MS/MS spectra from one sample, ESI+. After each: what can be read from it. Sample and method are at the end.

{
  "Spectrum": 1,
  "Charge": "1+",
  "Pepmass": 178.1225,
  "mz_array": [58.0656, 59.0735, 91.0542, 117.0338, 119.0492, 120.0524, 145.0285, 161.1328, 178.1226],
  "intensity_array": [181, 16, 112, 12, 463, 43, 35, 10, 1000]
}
The ion is C11H16NO+. Observed at 3.9 min.
Structure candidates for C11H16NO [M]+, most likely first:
- (3-formylphenyl)methyl-trimethylazanium, C[N+](C)(C)Cc1cccc(C=O)c1 34%
- (2-formylphenyl)methyl-trimethylazanium, C[N+](C)(C)Cc1ccccc1C=O 27%
- trimethyl(phenacyl)azanium, C[N+](C)(C)CC(=O)c1ccccc1 16%
- (4-formylphenyl)methyl-trimethylazanium, C[N+](C)(C)Cc1ccc(C=O)cc1 4%
- none of these 19%
Peaks:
- 178.1226 C11H16NO+ (precursor)
- 119.0492 C8H7O+ loss of C3H9N
- 91.0542 C7H7+ loss of C4H9NO
- 58.0656 C3H8N+

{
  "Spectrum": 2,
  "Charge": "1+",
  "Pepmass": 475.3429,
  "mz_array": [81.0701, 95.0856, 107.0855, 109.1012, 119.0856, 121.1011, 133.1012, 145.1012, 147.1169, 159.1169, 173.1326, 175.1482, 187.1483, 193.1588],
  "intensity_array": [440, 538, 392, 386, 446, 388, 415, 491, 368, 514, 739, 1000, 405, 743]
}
The ion is C29H47O5+. Another ion of the same compound would help confirm this. Observed at 3.9 min.
Peaks:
- 193.1588 C13H21O+
- 187.1483 C14H19+
- 175.1482 C13H19+
- 173.1326 C13H17+
- 159.1169 C12H15+
- 147.1169 C11H15+
- 145.1012 C11H13+
- 119.0856 C9H11+
- 109.1012 C8H13+
- 107.0855 C8H11+
- 95.0856 C7H11+
- 81.0701 C6H9+

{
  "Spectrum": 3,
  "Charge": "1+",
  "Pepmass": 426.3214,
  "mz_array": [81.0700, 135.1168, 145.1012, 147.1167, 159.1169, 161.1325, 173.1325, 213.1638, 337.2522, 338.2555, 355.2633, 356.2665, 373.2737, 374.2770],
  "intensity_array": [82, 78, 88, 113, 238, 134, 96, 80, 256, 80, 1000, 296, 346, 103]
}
[M+NH4]+ of C24H40O5. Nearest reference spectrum cholic acid, CC(CCC(=O)O)C1CCC2C3C(O)CC4CC(O)CCC4(C)C3CC(O)C12C; the fit is partial, so an isomer is as likely. Observed at 3.9 min.
Peaks:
- 373.2737 C24H37O3+ loss of 2 H2O + NH3
- 355.2633 C24H35O2+ loss of H9NO3
- 337.2522 C24H33O+ loss of H11NO4
- 213.1638 C16H21+
- 173.1325 C13H17+
- 161.1325 C12H17+
- 159.1169 C12H15+
- 147.1167 C11H15+
- 145.1012 C11H13+
- 135.1168 C10H15+
- 81.0700 C6H9+

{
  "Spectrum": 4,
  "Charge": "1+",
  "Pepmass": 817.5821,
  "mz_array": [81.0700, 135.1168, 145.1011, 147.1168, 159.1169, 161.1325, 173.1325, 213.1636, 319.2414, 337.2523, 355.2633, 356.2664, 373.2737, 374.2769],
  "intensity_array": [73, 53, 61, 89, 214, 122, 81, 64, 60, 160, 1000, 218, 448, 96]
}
The ion is C48H81O10+. Observed at 3.9 min.
Structure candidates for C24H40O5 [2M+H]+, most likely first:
- Muricholic acid, CC(CCC(=O)O)C1CCC2C3C(O)C(O)C4CC(O)CCC4(C)C3CCC12C 30%
- none of these 70%
Peaks:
- 373.2737 C24H37O3+
- 355.2633 C24H35O2+
- 337.2523 C24H33O+
- 319.2414 C24H31+
- 213.1636 C16H21+
- 173.1325 C13H17+
- 161.1325 C12H17+
- 159.1169 C12H15+
- 147.1168 C11H15+
- 145.1011 C11H13+
- 135.1168 C10H15+
- 81.0700 C6H9+

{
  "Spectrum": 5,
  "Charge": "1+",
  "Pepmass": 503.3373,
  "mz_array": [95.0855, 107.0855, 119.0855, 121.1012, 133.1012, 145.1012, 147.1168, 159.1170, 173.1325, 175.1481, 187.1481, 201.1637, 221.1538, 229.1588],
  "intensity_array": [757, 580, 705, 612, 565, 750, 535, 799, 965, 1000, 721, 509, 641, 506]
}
[M+H]+ of C30H46O6. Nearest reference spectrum ilexgeninA, CC1CCC2(C(=O)O)CCC3(C)C(=CCC4C5(C)CCC(O)C(C)(C(=O)O)C5CCC43C)C2C1(C)O; the fit is partial, so an isomer is as likely. Observed at 4.0 min.
Peaks:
- 221.1538 C14H21O2+
- 201.1637 C15H21+
- 187.1481 C14H19+
- 175.1481 C13H19+
- 173.1325 C13H17+
- 159.1170 C12H15+
- 147.1168 C11H15+
- 145.1012 C11H13+
- 119.0855 C9H11+
- 107.0855 C8H11+
- 95.0855 C7H11+

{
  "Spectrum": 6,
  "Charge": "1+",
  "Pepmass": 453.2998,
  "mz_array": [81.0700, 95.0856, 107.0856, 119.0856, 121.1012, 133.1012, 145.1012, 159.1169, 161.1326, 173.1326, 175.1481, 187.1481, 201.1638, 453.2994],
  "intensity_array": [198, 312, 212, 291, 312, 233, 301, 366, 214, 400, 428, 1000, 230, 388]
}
The ion is C29H41O4+. Observed at 4.0 min.
Peaks:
- 453.2994 C29H41O4+ (precursor)
- 201.1638 C15H21+
- 187.1481 C14H19+
- 175.1481 C13H19+
- 173.1326 C13H17+
- 161.1326 C12H17+
- 159.1169 C12H15+
- 145.1012 C11H13+
- 119.0856 C9H11+
- 107.0856 C8H11+
- 95.0856 C7H11+
- 81.0700 C6H9+

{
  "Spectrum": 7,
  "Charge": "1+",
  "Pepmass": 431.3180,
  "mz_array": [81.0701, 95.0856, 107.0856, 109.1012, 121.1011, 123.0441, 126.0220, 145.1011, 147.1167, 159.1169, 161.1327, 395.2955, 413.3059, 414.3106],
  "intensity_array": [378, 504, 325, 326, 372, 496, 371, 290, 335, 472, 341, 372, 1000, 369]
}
The ion is C27H43O4+. Observed at 4.0 min.
Peaks:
- 413.3059 C27H41O3+ loss of H2O
- 395.2955 C27H39O2+ loss of 2 H2O
- 161.1327 C12H17+
- 159.1169 C12H15+
- 147.1167 C11H15+
- 145.1011 C11H13+
- 123.0441 C7H7O2+
- 109.1012 C8H13+
- 107.0856 C8H11+
- 95.0856 C7H11+
- 81.0701 C6H9+

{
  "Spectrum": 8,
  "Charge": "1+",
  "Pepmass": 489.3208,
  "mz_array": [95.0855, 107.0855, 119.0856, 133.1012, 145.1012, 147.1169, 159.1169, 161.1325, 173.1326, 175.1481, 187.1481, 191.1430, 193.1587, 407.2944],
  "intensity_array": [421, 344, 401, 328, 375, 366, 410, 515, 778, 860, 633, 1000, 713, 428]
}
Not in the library, but it fragments like ilexgeninA (CC1CCC2(C(=O)O)CCC3(C)C(=CCC4C5(C)CCC(O)C(C)(C(=O)O)C5CCC43C)C2C1(C)O) offset by -14.0157 = -CH2. Formula C29H44O6, [M+H]+. The formula is firmer than the structure. Observed at 4.1 min.
Peaks:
- 407.2944 C28H39O2+ loss of CH6O4
- 193.1587 C13H21O+
- 187.1481 C14H19+
- 175.1481 C13H19+
- 173.1326 C13H17+
- 161.1325 C12H17+
- 159.1169 C12H15+
- 147.1169 C11H15+
- 145.1012 C11H13+
- 119.0856 C9H11+
- 107.0855 C8H11+
- 95.0855 C7H11+

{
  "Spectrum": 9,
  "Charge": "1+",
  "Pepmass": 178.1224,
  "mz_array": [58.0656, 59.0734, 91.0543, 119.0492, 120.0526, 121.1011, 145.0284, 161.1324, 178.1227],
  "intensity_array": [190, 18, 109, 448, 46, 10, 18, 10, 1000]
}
The ion is C11H16NO+. Observed at 4.1 min.
Structure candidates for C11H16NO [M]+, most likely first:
- (3-formylphenyl)methyl-trimethylazanium, C[N+](C)(C)Cc1cccc(C=O)c1 34%
- (2-formylphenyl)methyl-trimethylazanium, C[N+](C)(C)Cc1ccccc1C=O 27%
- trimethyl(phenacyl)azanium, C[N+](C)(C)CC(=O)c1ccccc1 16%
- (4-formylphenyl)methyl-trimethylazanium, C[N+](C)(C)Cc1ccc(C=O)cc1 4%
- none of these 19%
Peaks:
- 178.1227 C11H16NO+ (precursor)
- 119.0492 C8H7O+ loss of C3H9N
- 91.0543 C7H7+ loss of C4H9NO
- 58.0656 C3H8N+

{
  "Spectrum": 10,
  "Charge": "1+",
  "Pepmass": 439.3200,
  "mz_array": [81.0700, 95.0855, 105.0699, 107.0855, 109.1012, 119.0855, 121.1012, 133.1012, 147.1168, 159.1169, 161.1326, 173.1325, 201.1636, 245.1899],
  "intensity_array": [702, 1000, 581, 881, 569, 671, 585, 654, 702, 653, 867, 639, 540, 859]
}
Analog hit: a known compound | CC(=CCCC(C)C1CCC2(C)C3=CCC4C(C)(C)C(=O)CCC4(C)C3CCC12C)C(=O)O | [M+H-H2O]+ | delta +1.9793 | +O -CH2. Ion formula C29H43O3+. The link is tentative. Observed at 4.1 min.
Peaks:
- 201.1636 C15H21+
- 173.1325 C13H17+
- 161.1326 C12H17+
- 159.1169 C12H15+
- 147.1168 C11H15+
- 119.0855 C9H11+
- 109.1012 C8H13+
- 107.0855 C8H11+
- 105.0699 C8H9+
- 95.0855 C7H11+
- 81.0700 C6H9+

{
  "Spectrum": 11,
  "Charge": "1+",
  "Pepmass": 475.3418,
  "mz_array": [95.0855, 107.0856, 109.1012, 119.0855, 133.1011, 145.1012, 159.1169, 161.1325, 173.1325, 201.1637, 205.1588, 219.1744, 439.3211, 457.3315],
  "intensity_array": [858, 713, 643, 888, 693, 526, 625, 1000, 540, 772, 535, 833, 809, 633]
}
The ion is C29H47O5+. Observed at 4.1 min.
Peaks:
- 457.3315 C29H45O4+ loss of H2O
- 439.3211 C29H43O3+ loss of 2 H2O
- 219.1744 C15H23O+
- 205.1588 C14H21O+
- 201.1637 C15H21+
- 173.1325 C13H17+
- 161.1325 C12H17+
- 159.1169 C12H15+
- 145.1012 C11H13+
- 119.0855 C9H11+
- 109.1012 C8H13+
- 107.0856 C8H11+
- 95.0855 C7H11+

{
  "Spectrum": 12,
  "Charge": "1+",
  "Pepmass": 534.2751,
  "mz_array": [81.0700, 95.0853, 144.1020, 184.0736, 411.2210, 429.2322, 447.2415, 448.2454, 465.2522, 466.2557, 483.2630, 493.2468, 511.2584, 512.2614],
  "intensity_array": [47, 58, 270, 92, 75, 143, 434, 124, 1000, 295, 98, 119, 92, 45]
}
Unknown. Observed at 4.1 min.

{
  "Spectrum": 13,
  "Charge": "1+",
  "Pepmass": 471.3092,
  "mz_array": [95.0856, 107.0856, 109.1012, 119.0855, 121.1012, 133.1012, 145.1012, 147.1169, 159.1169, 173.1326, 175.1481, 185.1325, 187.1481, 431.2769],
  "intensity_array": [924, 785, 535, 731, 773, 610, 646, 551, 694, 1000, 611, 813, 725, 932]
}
Ion formula probably C29H43O5+. Observed at 4.1 min.
Peaks:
- 431.2769 C26H39O5+ loss of C3H4
- 187.1481 C14H19+
- 185.1325 C14H17+
- 175.1481 C13H19+
- 173.1326 C13H17+
- 159.1169 C12H15+
- 147.1169 C11H15+
- 145.1012 C11H13+
- 119.0855 C9H11+
- 109.1012 C8H13+
- 107.0856 C8H11+
- 95.0856 C7H11+

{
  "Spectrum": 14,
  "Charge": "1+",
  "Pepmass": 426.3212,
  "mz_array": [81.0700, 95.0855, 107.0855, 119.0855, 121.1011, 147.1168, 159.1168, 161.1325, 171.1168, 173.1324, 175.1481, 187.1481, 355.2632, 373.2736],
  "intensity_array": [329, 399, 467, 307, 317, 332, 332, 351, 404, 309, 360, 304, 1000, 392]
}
Ion C24H44NO5+, likely [M+NH4]+ of C24H40O5; structure open. Observed at 4.1 min.
Peaks:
- 373.2736 C24H37O3+ loss of 2 H2O + NH3
- 355.2632 C24H35O2+ loss of H9NO3
- 187.1481 C14H19+
- 175.1481 C13H19+
- 173.1324 C13H17+
- 171.1168 C13H15+
- 161.1325 C12H17+
- 159.1168 C12H15+
- 147.1168 C11H15+
- 119.0855 C9H11+
- 107.0855 C8H11+
- 95.0855 C7H11+
- 81.0700 C6H9+

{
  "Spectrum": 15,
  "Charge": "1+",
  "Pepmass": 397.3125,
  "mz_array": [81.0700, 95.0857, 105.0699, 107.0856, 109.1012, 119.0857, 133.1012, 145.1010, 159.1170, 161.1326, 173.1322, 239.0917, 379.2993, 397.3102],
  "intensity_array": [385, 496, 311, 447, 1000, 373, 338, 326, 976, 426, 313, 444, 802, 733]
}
The ion is C27H41O2+. Observed at 4.2 min.
Peaks:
- 397.3102 C27H41O2+ (precursor)
- 379.2993 C27H39O+ loss of H2O
- 173.1322 C13H17+
- 161.1326 C12H17+
- 159.1170 C12H15+
- 145.1010 C11H13+
- 119.0857 C9H11+
- 109.1012 C8H13+
- 107.0856 C8H11+
- 105.0699 C8H9+
- 95.0857 C7H11+
- 81.0700 C6H9+

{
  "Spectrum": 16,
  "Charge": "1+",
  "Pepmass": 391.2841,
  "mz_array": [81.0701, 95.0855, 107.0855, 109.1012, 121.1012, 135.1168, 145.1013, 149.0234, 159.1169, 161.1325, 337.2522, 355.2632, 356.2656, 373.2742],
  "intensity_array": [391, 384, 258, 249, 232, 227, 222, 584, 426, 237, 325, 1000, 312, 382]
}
The ion is C24H39O4+. Class: Steroids and steroid derivatives. Observed at 4.2 min.
Peaks:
- 373.2742 C24H37O3+ loss of H2O
- 355.2632 C24H35O2+ loss of 2 H2O
- 337.2522 C24H33O+ loss of 3 H2O
- 161.1325 C12H17+
- 159.1169 C12H15+
- 149.0234 C8H5O3+
- 145.1013 C11H13+
- 135.1168 C10H15+
- 109.1012 C8H13+
- 107.0855 C8H11+
- 95.0855 C7H11+
- 81.0701 C6H9+

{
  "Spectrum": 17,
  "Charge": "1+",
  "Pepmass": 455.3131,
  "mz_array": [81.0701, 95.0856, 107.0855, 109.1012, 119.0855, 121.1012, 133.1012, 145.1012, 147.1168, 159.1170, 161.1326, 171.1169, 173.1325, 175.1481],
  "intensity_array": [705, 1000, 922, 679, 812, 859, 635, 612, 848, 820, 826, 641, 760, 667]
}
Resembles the [M+H-H2O]+ spectrum of enoxolone (CC1(C(=O)O)CCC2(C)CCC3(C)C(=CC(=O)C4C5(C)CCC(O)C(C)(C)C5CCC43C)C2C1, m/z 453.3363); the precursor differs by +O -CH2. Ion formula C29H43O4+. The link is tentative. Observed at 4.2 min.
Peaks:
- 175.1481 C13H19+
- 173.1325 C13H17+
- 171.1169 C13H15+
- 161.1326 C12H17+
- 159.1170 C12H15+
- 147.1168 C11H15+
- 145.1012 C11H13+
- 119.0855 C9H11+
- 109.1012 C8H13+
- 107.0855 C8H11+
- 95.0856 C7H11+
- 81.0701 C6H9+

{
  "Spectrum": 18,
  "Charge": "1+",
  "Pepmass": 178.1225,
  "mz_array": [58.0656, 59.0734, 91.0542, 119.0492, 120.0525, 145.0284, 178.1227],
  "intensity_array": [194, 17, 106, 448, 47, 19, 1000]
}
The ion is C11H16NO+. Class: Benzene and substituted derivatives. Observed at 4.2 min.
Structure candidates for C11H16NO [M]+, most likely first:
- (3-formylphenyl)methyl-trimethylazanium, C[N+](C)(C)Cc1cccc(C=O)c1 34%
- (2-formylphenyl)methyl-trimethylazanium, C[N+](C)(C)Cc1ccccc1C=O 27%
- trimethyl(phenacyl)azanium, C[N+](C)(C)CC(=O)c1ccccc1 16%
- (4-formylphenyl)methyl-trimethylazanium, C[N+](C)(C)Cc1ccc(C=O)cc1 4%
- none of these 19%
Peaks:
- 178.1227 C11H16NO+ (precursor)
- 119.0492 C8H7O+ loss of C3H9N
- 91.0542 C7H7+ loss of C4H9NO
- 58.0656 C3H8N+

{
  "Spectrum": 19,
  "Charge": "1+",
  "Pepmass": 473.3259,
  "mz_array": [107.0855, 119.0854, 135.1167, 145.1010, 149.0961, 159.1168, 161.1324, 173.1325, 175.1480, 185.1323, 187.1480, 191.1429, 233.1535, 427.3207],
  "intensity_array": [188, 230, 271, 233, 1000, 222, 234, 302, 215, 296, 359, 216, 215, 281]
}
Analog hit: a known compound | C=C(C)C1CCC2(C(=O)O)CCC3(C)C(CCC4C5(C)CCC(=O)C(C)(C)C5C(O)CC43C)C12 | [M+H]+ | delta +1.9793 | +O -CH2. That gives C29H44O5 ([M+H]+). The scaffold is a hypothesis. Observed at 4.3 min.
Peaks:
- 233.1535 C15H21O2+
- 191.1429 C13H19O+
- 187.1480 C14H19+
- 185.1323 C14H17+
- 175.1480 C13H19+
- 173.1325 C13H17+
- 161.1324 C12H17+
- 159.1168 C12H15+
- 149.0961 C10H13O+
- 145.1010 C11H13+
- 135.1167 C10H15+
- 119.0854 C9H11+
- 107.0855 C8H11+

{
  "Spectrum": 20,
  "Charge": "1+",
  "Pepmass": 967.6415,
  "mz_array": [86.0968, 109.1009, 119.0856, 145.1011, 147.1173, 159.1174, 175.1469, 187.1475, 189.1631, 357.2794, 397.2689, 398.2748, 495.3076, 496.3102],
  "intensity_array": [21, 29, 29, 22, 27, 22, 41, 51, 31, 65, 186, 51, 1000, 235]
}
Not annotated. Observed at 4.3 min.

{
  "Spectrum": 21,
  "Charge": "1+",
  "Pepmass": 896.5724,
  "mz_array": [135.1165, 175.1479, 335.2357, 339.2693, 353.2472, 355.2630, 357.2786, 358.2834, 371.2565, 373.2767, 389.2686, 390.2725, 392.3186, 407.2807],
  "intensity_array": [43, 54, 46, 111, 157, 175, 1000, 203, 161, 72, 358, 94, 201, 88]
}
Unassigned. Observed at 4.3 min.

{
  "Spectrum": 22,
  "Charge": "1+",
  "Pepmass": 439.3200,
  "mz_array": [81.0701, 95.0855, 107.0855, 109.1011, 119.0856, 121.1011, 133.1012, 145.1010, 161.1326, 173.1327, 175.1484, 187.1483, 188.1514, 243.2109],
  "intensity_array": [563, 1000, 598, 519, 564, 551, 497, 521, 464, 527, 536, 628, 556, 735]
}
Ion formula probably C29H43O3+. Observed at 4.3 min.
Peaks:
- 243.2109 C18H27+
- 187.1483 C14H19+
- 175.1484 C13H19+
- 173.1327 C13H17+
- 161.1326 C12H17+
- 145.1010 C11H13+
- 119.0856 C9H11+
- 109.1011 C8H13+
- 107.0855 C8H11+
- 95.0855 C7H11+
- 81.0701 C6H9+

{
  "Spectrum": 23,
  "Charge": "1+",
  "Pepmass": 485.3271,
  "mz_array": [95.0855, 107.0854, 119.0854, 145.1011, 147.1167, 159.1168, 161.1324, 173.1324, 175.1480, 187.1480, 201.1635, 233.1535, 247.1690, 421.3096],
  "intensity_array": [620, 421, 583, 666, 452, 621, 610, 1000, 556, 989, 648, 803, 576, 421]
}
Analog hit: Asiatic Acid | CC1CCC2(C(=O)O)CCC3(C)C(=CCC4C5(C)CC(O)C(O)C(C)(CO)C5CCC43C)C2C1C | [M+H-H2O]+ | delta +13.9793 | +O -H2. Ion formula C30H45O5+. Suggests CH2 oxidized to a carbonyl. The scaffold is a hypothesis. Observed at 4.3 min.
Peaks:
- 421.3096 C29H41O2+ loss of CH2O2 + H2O
- 247.1690 C16H23O2+
- 233.1535 C15H21O2+
- 201.1635 C15H21+
- 187.1480 C14H19+
- 175.1480 C13H19+
- 173.1324 C13H17+
- 161.1324 C12H17+
- 159.1168 C12H15+
- 147.1167 C11H15+
- 145.1011 C11H13+
- 119.0854 C9H11+
- 107.0854 C8H11+
- 95.0855 C7H11+

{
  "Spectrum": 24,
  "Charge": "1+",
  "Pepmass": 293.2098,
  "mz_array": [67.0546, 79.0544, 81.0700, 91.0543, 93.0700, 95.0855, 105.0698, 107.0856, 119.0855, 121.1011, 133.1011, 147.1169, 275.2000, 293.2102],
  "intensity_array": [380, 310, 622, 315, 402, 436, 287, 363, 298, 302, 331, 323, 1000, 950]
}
The ion is C18H29O3+. Observed at 4.3 min.
Peaks:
- 293.2102 C18H29O3+ (precursor)
- 275.2000 C18H27O2+ loss of H2O
- 147.1169 C11H15+
- 119.0855 C9H11+
- 107.0856 C8H11+
- 105.0698 C8H9+
- 95.0855 C7H11+
- 93.0700 C7H9+
- 91.0543 C7H7+
- 81.0700 C6H9+
- 79.0544 C6H7+
- 67.0546 C5H7+

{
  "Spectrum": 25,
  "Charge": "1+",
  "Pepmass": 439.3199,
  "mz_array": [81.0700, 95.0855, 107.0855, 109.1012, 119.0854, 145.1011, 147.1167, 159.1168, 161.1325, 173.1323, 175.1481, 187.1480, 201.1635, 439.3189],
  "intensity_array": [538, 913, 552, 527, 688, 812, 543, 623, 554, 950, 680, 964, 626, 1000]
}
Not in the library, but it fragments like a known compound (CC(=CCCC(C)C1CCC2(C)C3=CCC4C(C)(C)C(=O)CCC4(C)C3CCC12C)C(=O)O) offset by -16.0313 = -CH4. Likely C29H42O3, observed as [M+H]+. The formula is firmer than the structure. Observed at 4.3 min.
Peaks:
- 439.3189 C29H43O3+ (precursor)
- 201.1635 C15H21+
- 187.1480 C14H19+
- 175.1481 C13H19+
- 173.1323 C13H17+
- 161.1325 C12H17+
- 159.1168 C12H15+
- 147.1167 C11H15+
- 145.1011 C11H13+
- 119.0854 C9H11+
- 109.1012 C8H13+
- 107.0855 C8H11+
- 95.0855 C7H11+
- 81.0700 C6H9+

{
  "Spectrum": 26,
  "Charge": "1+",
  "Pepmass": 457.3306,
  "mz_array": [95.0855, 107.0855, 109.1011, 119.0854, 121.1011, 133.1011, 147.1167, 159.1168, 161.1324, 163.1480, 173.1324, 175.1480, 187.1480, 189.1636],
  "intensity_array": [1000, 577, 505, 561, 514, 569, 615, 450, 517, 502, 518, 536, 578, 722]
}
The ion is C29H45O4+. Observed at 4.4 min.
Peaks:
- 189.1636 C14H21+
- 187.1480 C14H19+
- 175.1480 C13H19+
- 173.1324 C13H17+
- 163.1480 C12H19+
- 161.1324 C12H17+
- 159.1168 C12H15+
- 147.1167 C11H15+
- 119.0854 C9H11+
- 109.1011 C8H13+
- 107.0855 C8H11+
- 95.0855 C7H11+

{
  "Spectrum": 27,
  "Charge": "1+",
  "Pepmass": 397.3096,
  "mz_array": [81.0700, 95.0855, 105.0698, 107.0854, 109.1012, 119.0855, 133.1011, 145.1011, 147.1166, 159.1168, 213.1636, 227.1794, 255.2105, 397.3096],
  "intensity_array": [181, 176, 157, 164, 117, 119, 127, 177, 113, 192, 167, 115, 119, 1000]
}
The ion is C27H41O2+. Class: Steroids and steroid derivatives. Observed at 4.4 min.
Peaks:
- 397.3096 C27H41O2+ (precursor)
- 255.2105 C19H27+
- 227.1794 C17H23+
- 213.1636 C16H21+
- 159.1168 C12H15+
- 147.1166 C11H15+
- 145.1011 C11H13+
- 119.0855 C9H11+
- 109.1012 C8H13+
- 107.0854 C8H11+
- 105.0698 C8H9+
- 95.0855 C7H11+
- 81.0700 C6H9+

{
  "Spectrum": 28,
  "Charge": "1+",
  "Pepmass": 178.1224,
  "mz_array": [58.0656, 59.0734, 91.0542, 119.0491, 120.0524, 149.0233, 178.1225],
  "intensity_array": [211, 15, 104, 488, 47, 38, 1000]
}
The ion is C11H16NO+. Observed at 4.4 min.
Structure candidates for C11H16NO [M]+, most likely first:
- (3-formylphenyl)methyl-trimethylazanium, C[N+](C)(C)Cc1cccc(C=O)c1 34%
- (2-formylphenyl)methyl-trimethylazanium, C[N+](C)(C)Cc1ccccc1C=O 27%
- trimethyl(phenacyl)azanium, C[N+](C)(C)CC(=O)c1ccccc1 16%
- (4-formylphenyl)methyl-trimethylazanium, C[N+](C)(C)Cc1ccc(C=O)cc1 4%
- none of these 19%
Peaks:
- 178.1225 C11H16NO+ (precursor)
- 119.0491 C8H7O+ loss of C3H9N
- 91.0542 C7H7+ loss of C4H9NO
- 58.0656 C3H8N+

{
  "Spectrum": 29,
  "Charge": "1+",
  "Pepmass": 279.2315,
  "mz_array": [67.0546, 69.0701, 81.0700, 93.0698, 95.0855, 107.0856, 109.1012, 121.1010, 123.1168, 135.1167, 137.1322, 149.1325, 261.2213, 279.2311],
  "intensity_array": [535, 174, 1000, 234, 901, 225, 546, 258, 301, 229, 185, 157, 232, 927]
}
The ion is C18H31O2+. Observed at 4.4 min.
Peaks:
- 279.2311 C18H31O2+ (precursor)
- 261.2213 C18H29O+ loss of H2O
- 149.1325 C11H17+
- 137.1322 C10H17+
- 135.1167 C10H15+
- 123.1168 C9H15+
- 109.1012 C8H13+
- 107.0856 C8H11+
- 95.0855 C7H11+
- 93.0698 C7H9+
- 81.0700 C6H9+
- 69.0701 C5H9+
- 67.0546 C5H7+

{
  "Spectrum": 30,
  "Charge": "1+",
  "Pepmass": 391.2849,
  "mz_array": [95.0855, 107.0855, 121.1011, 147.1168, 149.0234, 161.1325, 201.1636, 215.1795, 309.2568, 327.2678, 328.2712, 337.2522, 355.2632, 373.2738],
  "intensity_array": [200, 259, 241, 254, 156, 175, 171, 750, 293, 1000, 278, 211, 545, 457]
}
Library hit: 12-Ketolithocholic acid; C24H38O4; [M+H]+; CC(CCC(=O)O)C1CCC2C3CCC4CC(O)CCC4(C)C3CC(=O)C12C. Observed at 4.4 min.
Peaks:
- 373.2738 C24H37O3+ loss of H2O
- 355.2632 C24H35O2+ loss of 2 H2O
- 337.2522 C24H33O+ loss of 3 H2O
- 327.2678 C23H35O+ loss of CH2O2 + H2O
- 309.2568 C23H33+ loss of CH6O4
- 215.1795 C16H23+
- 201.1636 C15H21+
- 161.1325 C12H17+
- 147.1168 C11H15+
- 107.0855 C8H11+
- 95.0855 C7H11+

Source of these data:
Species: Mus musculus
MS platform: Q Exactive
Study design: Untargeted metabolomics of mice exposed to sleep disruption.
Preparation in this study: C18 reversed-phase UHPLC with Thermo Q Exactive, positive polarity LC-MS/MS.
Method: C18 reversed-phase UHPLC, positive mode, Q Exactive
Strain: C57BL/6N
Treatment: sleep disruption (group not specified)
Dataset: ONR MouseStudy
